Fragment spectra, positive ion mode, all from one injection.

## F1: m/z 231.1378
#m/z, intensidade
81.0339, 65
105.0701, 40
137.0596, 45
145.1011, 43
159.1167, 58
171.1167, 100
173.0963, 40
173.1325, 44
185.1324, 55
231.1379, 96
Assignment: Composition C15H19O2+; not identified further. (p = 1.00). Retention 222 s.
Peak assignments: 81.0339 = C5H5O+ | 105.0701 = C8H9+ | 137.0596 = C8H9O2+ | 173.0963 = C12H13O+ | 185.1324 = C14H17+ | 231.1379 = C15H19O2+ (precursor)

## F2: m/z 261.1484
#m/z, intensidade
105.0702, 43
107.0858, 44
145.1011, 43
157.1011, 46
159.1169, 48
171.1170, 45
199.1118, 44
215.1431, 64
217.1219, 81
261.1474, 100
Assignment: Composition C16H21O3+; not identified further. (p = 1.00). Retention 216 s.
Peak assignments: 105.0702 = C8H9+ | 107.0858 = C8H11+ | 199.1118 = C14H15O+ | 215.1431 = C15H19O+ | 217.1219 = C14H17O2+ | 261.1474 = C16H21O3+ (precursor)

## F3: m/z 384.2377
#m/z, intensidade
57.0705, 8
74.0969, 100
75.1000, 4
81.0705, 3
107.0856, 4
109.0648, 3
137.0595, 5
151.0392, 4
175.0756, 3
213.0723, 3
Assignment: Composition C20H34NO6+; not identified further. (p = 0.98). Retention 232 s.
Peak assignments: 57.0705 = C4H9+ | 107.0856 = C8H11+ | 137.0595 = C8H9O2+

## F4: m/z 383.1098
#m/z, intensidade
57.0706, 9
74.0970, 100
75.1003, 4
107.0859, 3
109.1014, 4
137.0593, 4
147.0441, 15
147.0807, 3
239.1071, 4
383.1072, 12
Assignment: Unassigned. Retention 220 s.

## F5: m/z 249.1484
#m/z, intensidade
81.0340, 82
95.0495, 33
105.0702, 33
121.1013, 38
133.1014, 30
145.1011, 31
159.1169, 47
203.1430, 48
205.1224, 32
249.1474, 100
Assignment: Composition C15H21O3+; not identified further. (p = 1.00). Retention 218 s.
Peak assignments: 81.0340 = C5H5O+ | 95.0495 = C6H7O+ | 105.0702 = C8H9+ | 203.1430 = C14H19O+ | 205.1224 = C13H17O2+ | 249.1474 = C15H21O3+ (precursor)

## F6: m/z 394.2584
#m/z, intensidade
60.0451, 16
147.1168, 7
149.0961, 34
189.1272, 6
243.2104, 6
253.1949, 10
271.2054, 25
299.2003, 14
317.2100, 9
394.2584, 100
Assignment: Composition C22H36NO5+; not identified further. Class: Prenol lipids. (p = 1.00). Retention 223 s.
Peak assignments: 60.0451 = C2H6NO+ | 189.1272 = C13H17O+ | 243.2104 = C18H27+ | 253.1949 = C19H25+ | 271.2054 = C19H27O+ | 299.2003 = C20H27O2+ | 394.2584 = C22H36NO5+ (precursor)

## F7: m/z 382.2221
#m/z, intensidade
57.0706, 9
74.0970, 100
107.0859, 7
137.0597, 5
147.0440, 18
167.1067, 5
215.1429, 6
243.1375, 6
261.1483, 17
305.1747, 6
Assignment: Composition C20H32NO6+; not identified further. (p = 1.00). Retention 219 s.
Peak assignments: 57.0706 = C4H9+ | 107.0859 = C8H11+ | 137.0597 = C8H9O2+ | 147.0440 = C9H7O2+ | 167.1067 = C10H15O2+ | 215.1429 = C15H19O+ | 261.1483 = C16H21O3+ | 305.1747 = C18H25O4+

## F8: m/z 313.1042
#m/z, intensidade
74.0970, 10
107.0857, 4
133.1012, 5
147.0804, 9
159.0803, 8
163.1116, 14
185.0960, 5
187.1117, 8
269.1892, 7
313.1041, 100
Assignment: Composition C16H18NaO5+; not identified further. This ion alone may not settle the call. (p = 0.92). Retention 213 s.
Peak assignments: 107.0857 = C8H11+ | 159.0803 = C11H11O+ | 163.1116 = C11H15O+ | 185.0960 = C13H13O+ | 187.1117 = C13H15O+ | 313.1041 = C16H18NaO5+ (precursor)

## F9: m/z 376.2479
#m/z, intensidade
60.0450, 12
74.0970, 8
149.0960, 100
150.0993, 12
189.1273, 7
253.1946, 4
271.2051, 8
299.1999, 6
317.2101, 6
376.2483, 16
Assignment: Composition C22H34NO4+; not identified further. Class: Prenol lipids. (p = 0.99). Retention 212 s.
Peak assignments: 60.0450 = C2H6NO+ | 74.0970 = C4H12N+ | 189.1273 = C13H17O+ | 271.2051 = C19H27O+ | 376.2483 = C22H34NO4+ (precursor)

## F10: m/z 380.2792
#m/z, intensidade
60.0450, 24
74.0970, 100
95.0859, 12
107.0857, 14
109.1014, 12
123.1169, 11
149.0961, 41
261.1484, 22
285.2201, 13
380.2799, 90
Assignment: Composition C22H38NO4+; not identified further. Class: Prenol lipids. (p = 1.00). Retention 216 s.
Peak assignments: 60.0450 = C2H6NO+ | 74.0970 = C4H12N+ | 95.0859 = C7H11+ | 107.0857 = C8H11+ | 109.1014 = C8H13+ | 123.1169 = C9H15+ | 380.2799 = C22H38NO4+ (precursor)

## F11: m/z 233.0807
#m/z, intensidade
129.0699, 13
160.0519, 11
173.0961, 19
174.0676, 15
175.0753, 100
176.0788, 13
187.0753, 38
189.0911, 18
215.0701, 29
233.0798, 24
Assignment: Composition C13H13O4+; not identified further. (p = 1.00). Retention 206 s.
Peak assignments: 129.0699 = C10H9+ | 160.0519 = C10H8O2+• | 174.0676 = C11H10O2+• | 175.0753 = C11H11O2+ | 187.0753 = C12H11O2+ | 189.0911 = C12H13O2+ | 215.0701 = C13H11O3+ | 233.0798 = C13H13O4+ (precursor)

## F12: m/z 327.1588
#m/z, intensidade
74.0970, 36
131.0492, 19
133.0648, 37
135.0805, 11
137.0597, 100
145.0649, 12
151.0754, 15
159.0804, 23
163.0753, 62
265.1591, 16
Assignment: Composition C20H23O4+; not identified further. (p = 1.00). Retention 217 s.
Peak assignments: 131.0492 = C9H7O+ | 133.0648 = C9H9O+ | 135.0805 = C9H11O+ | 137.0597 = C8H9O2+ | 145.0649 = C10H9O+ | 151.0754 = C9H11O2+ | 159.0804 = C11H11O+ | 163.0753 = C10H11O2+ | 265.1591 = C19H21O+

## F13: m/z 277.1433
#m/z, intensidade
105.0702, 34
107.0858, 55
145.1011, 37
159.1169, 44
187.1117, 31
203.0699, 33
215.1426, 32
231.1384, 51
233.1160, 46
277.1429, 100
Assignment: Composition C16H21O4+; not identified further. (p = 1.00). Retention 214 s.
Peak assignments: 105.0702 = C8H9+ | 107.0858 = C8H11+ | 187.1117 = C13H15O+ | 203.0699 = C12H11O3+ | 215.1426 = C15H19O+ | 231.1384 = C15H19O2+ | 277.1429 = C16H21O4+ (precursor)

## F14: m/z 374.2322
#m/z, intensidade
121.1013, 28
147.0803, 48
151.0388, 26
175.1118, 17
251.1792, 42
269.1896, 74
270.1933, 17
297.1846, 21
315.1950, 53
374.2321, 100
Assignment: Composition C22H32NO4+; not identified further. (p = 0.92). Retention 224 s.
Peak assignments: 151.0388 = C8H7O3+ | 175.1118 = C12H15O+ | 251.1792 = C19H23+ | 269.1896 = C19H25O+ | 297.1846 = C20H25O2+ | 315.1950 = C20H27O3+ | 374.2321 = C22H32NO4+ (precursor)

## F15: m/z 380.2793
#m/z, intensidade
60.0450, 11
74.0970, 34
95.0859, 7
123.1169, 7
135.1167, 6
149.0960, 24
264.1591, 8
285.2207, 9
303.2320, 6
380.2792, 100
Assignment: Composition C22H38NO4+; not identified further. (p = 1.00). Retention 210 s.
Peak assignments: 60.0450 = C2H6NO+ | 74.0970 = C4H12N+ | 95.0859 = C7H11+ | 123.1169 = C9H15+ | 264.1591 = C15H22NO3+ | 285.2207 = C20H29O+ | 303.2320 = C20H31O2+ | 380.2792 = C22H38NO4+ (precursor)

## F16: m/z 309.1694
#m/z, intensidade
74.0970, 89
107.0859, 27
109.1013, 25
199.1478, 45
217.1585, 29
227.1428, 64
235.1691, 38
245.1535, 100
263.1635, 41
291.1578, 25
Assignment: C17H25O5+; most likely C17H24O5 as [M+H]+. No structure assigned. (p = 0.93). Retention 220 s.
Structure candidates for C17H24O5 [M+H]+, most likely first: CC1(C(=O)O)CCCC2(C)C1CC(O)C1=CC(=O)CCC12O 0.19 | something else 0.81
Peak assignments: 107.0859 = C8H11+ | 109.1013 = C8H13+ | 199.1478 = C15H19+ | 217.1585 = C15H21O+ | 227.1428 = C16H19O+ | 235.1691 = C15H23O2+ | 245.1535 = C16H21O2+ | 263.1635 = C16H23O3+

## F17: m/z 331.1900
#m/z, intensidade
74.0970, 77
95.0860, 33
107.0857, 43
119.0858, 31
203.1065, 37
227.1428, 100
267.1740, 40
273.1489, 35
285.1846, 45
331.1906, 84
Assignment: Composition C20H27O4+; not identified further. (p = 1.00). Retention 213 s.
Peak assignments: 95.0860 = C7H11+ | 107.0857 = C8H11+ | 119.0858 = C9H11+ | 203.1065 = C13H15O2+ | 227.1428 = C16H19O+ | 267.1740 = C19H23O+ | 273.1489 = C17H21O3+ | 285.1846 = C19H25O2+ | 331.1906 = C20H27O4+ (precursor)

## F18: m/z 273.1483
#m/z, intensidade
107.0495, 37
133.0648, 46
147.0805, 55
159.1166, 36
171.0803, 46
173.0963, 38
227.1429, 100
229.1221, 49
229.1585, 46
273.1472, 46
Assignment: Composition C17H21O3+; not identified further. (p = 1.00). Retention 219 s.
Peak assignments: 107.0495 = C7H7O+ | 133.0648 = C9H9O+ | 171.0803 = C12H11O+ | 173.0963 = C12H13O+ | 227.1429 = C16H19O+ | 229.1221 = C15H17O2+ | 229.1585 = C16H21O+ | 273.1472 = C17H21O3+ (precursor)

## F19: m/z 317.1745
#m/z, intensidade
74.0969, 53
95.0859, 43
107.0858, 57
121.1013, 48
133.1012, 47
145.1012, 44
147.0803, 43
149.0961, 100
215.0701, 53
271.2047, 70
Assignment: Composition C19H25O4+; not identified further. (p = 0.99). Retention 226 s.
Peak assignments: 95.0859 = C7H11+ | 107.0858 = C8H11+ | 215.0701 = C13H11O3+

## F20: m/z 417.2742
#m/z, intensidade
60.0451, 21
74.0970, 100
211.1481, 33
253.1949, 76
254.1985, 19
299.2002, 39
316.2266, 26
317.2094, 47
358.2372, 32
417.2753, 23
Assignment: Composition C24H37N2O4+; not identified further. This ion alone may not settle the call. (p = 0.94). Retention 230 s.
Peak assignments: 60.0451 = C2H6NO+ | 74.0970 = C4H12N+ | 211.1481 = C16H19+ | 253.1949 = C19H25+ | 299.2002 = C20H27O2+ | 316.2266 = C20H30NO2+ | 358.2372 = C22H32NO3+ | 417.2753 = C24H37N2O4+ (precursor)

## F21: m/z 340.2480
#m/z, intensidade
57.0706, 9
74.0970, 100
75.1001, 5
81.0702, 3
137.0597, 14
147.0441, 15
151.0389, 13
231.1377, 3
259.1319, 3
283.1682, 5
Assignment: Composition C19H34NO4+; not identified further. (p = 1.00). Retention 217 s.
Peak assignments: 57.0706 = C4H9+ | 137.0597 = C8H9O2+ | 147.0441 = C9H7O2+ | 151.0389 = C8H7O3+

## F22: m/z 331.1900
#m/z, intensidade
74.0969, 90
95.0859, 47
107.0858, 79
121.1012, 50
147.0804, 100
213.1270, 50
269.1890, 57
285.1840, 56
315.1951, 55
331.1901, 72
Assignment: Composition C20H27O4+; not identified further. (p = 1.00). Retention 229 s.
Peak assignments: 95.0859 = C7H11+ | 107.0858 = C8H11+ | 213.1270 = C15H17O+ | 331.1901 = C20H27O4+ (precursor)

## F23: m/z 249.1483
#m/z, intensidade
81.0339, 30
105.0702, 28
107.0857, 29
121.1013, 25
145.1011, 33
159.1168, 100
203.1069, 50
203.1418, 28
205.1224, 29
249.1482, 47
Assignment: Composition C15H21O3+; not identified further. (p = 1.00). Retention 212 s.
Peak assignments: 81.0339 = C5H5O+ | 105.0702 = C8H9+ | 107.0857 = C8H11+ | 203.1069 = C13H15O2+ | 205.1224 = C13H17O2+ | 249.1482 = C15H21O3+ (precursor)

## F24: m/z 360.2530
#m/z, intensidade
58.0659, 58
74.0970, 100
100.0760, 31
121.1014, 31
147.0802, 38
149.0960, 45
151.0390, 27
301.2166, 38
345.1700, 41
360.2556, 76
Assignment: Composition C22H34NO3+; not identified further. (p = 0.99). Retention 222 s.
Peak assignments: 58.0659 = C3H8N+ | 74.0970 = C4H12N+ | 100.0760 = C5H10NO+ | 151.0390 = C8H7O3+ | 301.2166 = C20H29O2+ | 360.2556 = C22H34NO3+ (precursor)

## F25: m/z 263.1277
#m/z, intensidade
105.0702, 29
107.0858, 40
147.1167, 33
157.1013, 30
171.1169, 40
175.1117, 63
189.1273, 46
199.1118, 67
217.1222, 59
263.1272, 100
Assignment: Composition C15H19O4+; not identified further. (p = 1.00). Retention 227 s.
Peak assignments: 105.0702 = C8H9+ | 107.0858 = C8H11+ | 175.1117 = C12H15O+ | 189.1273 = C13H17O+ | 199.1118 = C14H15O+ | 217.1222 = C14H17O2+ | 263.1272 = C15H19O4+ (precursor)

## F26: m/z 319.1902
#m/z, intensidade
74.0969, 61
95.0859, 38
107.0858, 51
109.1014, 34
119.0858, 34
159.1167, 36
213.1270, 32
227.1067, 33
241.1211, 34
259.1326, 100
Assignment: Composition C19H27O4+; not identified further. (p = 1.00). Retention 232 s.
Peak assignments: 95.0859 = C7H11+ | 107.0858 = C8H11+ | 109.1014 = C8H13+ | 119.0858 = C9H11+ | 213.1270 = C15H17O+ | 259.1326 = C16H19O3+

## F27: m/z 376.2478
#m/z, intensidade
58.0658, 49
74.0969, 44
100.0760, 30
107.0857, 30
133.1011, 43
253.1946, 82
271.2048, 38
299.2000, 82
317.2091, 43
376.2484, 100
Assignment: Composition C22H34NO4+; not identified further. Class: Prenol lipids. (p = 0.99). Retention 232 s.
Peak assignments: 58.0658 = C3H8N+ | 74.0969 = C4H12N+ | 100.0760 = C5H10NO+ | 107.0857 = C8H11+ | 253.1946 = C19H25+ | 299.2000 = C20H27O2+ | 376.2484 = C22H34NO4+ (precursor)

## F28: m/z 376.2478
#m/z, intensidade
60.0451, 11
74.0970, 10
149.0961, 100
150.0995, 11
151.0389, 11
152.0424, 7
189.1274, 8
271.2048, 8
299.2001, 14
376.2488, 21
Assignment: Composition C22H34NO4+; not identified further. Class: Prenol lipids. (p = 0.99). Retention 218 s.
Peak assignments: 60.0451 = C2H6NO+ | 74.0970 = C4H12N+ | 151.0389 = C8H7O3+ | 189.1274 = C13H17O+ | 299.2001 = C20H27O2+ | 376.2488 = C22H34NO4+ (precursor)

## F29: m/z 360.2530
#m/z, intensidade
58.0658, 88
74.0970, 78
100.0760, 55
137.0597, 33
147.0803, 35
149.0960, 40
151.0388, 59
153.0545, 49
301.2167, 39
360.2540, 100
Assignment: Composition C22H34NO3+; not identified further. (p = 0.99). Retention 228 s.
Peak assignments: 58.0658 = C3H8N+ | 74.0970 = C4H12N+ | 100.0760 = C5H10NO+ | 137.0597 = C8H9O2+ | 151.0388 = C8H7O3+ | 153.0545 = C8H9O3+ | 301.2167 = C20H29O2+ | 360.2540 = C22H34NO3+ (precursor)

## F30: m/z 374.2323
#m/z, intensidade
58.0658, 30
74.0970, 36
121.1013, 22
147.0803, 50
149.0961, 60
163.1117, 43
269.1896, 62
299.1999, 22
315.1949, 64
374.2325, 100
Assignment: Composition C22H32NO4+; not identified further. (p = 0.92). Retention 207 s.
Peak assignments: 58.0658 = C3H8N+ | 74.0970 = C4H12N+ | 163.1117 = C11H15O+ | 269.1896 = C19H25O+ | 299.1999 = C20H27O2+ | 315.1949 = C20H27O3+ | 374.2325 = C22H32NO4+ (precursor)

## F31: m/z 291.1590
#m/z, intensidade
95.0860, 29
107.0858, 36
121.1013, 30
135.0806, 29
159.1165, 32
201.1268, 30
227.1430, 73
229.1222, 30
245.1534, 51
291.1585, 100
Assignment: Composition C17H23O4+; not identified further. (p = 0.99). Retention 216 s.
Peak assignments: 95.0860 = C7H11+ | 107.0858 = C8H11+ | 135.0806 = C9H11O+ | 201.1268 = C14H17O+ | 227.1430 = C16H19O+ | 229.1222 = C15H17O2+ | 245.1534 = C16H21O2+ | 291.1585 = C17H23O4+ (precursor)

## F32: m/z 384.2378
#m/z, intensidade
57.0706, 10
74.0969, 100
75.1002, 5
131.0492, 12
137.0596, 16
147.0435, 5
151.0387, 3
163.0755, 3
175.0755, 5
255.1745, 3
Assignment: Composition C20H34NO6+; not identified further. (p = 0.98). Retention 207 s.
Peak assignments: 57.0706 = C4H9+ | 131.0492 = C9H7O+ | 137.0596 = C8H9O2+ | 147.0435 = C9H7O2+ | 175.0755 = C11H11O2+

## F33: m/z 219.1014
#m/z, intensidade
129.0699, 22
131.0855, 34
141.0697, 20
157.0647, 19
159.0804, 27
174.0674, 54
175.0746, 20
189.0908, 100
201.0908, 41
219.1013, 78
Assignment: Composition C13H15O3+; not identified further. (p = 1.00). Retention 229 s.
Peak assignments: 129.0699 = C10H9+ | 141.0697 = C11H9+ | 157.0647 = C11H9O+ | 159.0804 = C11H11O+ | 174.0674 = C11H10O2+• | 175.0746 = C11H11O2+ | 189.0908 = C12H13O2+ | 201.0908 = C13H13O2+ | 219.1013 = C13H15O3+ (precursor)

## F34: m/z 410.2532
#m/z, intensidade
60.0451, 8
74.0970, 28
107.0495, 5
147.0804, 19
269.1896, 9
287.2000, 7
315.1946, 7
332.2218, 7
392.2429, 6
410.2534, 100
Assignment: Composition C22H36NO6+; not identified further. (p = 0.99). Retention 231 s.
Peak assignments: 60.0451 = C2H6NO+ | 74.0970 = C4H12N+ | 107.0495 = C7H7O+ | 269.1896 = C19H25O+ | 287.2000 = C19H27O2+ | 332.2218 = C20H30NO3+ | 392.2429 = C22H34NO5+ | 410.2534 = C22H36NO6+ (precursor)

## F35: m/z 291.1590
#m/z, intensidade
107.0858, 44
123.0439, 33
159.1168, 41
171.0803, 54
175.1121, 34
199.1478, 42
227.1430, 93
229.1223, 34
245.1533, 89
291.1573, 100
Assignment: No confident match or formula. Retention 221 s.

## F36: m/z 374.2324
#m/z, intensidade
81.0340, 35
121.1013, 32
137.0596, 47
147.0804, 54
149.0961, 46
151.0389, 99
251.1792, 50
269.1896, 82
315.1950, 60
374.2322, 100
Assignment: Composition C22H32NO4+; not identified further. (p = 0.92). Retention 219 s.
Peak assignments: 81.0340 = C5H5O+ | 137.0596 = C8H9O2+ | 151.0389 = C8H7O3+ | 251.1792 = C19H23+ | 269.1896 = C19H25O+ | 315.1950 = C20H27O3+ | 374.2322 = C22H32NO4+ (precursor)

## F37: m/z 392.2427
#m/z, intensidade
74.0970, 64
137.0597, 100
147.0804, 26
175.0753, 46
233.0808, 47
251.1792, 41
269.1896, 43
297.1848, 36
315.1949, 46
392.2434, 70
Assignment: Composition C22H34NO5+; not identified further. (p = 0.99). Retention 212 s.
Peak assignments: 137.0597 = C8H9O2+ | 175.0753 = C11H11O2+ | 233.0808 = C13H13O4+ | 251.1792 = C19H23+ | 269.1896 = C19H25O+ | 297.1848 = C20H25O2+ | 315.1949 = C20H27O3+ | 392.2434 = C22H34NO5+ (precursor)

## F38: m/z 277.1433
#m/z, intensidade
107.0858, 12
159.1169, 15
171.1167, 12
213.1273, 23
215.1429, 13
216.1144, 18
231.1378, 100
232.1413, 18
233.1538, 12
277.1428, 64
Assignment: Composition C16H21O4+; not identified further. (p = 0.99). Retention 220 s.
Peak assignments: 107.0858 = C8H11+ | 213.1273 = C15H17O+ | 215.1429 = C15H19O+ | 216.1144 = C14H16O2+• | 231.1378 = C15H19O2+ | 233.1538 = C15H21O2+ | 277.1428 = C16H21O4+ (precursor)

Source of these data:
Source given for the study: environmental samples
Acquired on: Q Exactive HF
Preparation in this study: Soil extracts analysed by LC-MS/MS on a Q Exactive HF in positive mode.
Run details: setting: forest; material: forest soil; method: positive mode LC-MS/MS, Q Exactive HF
Title: Tuebingen Forest Soil Meta-Metabolome
Accession: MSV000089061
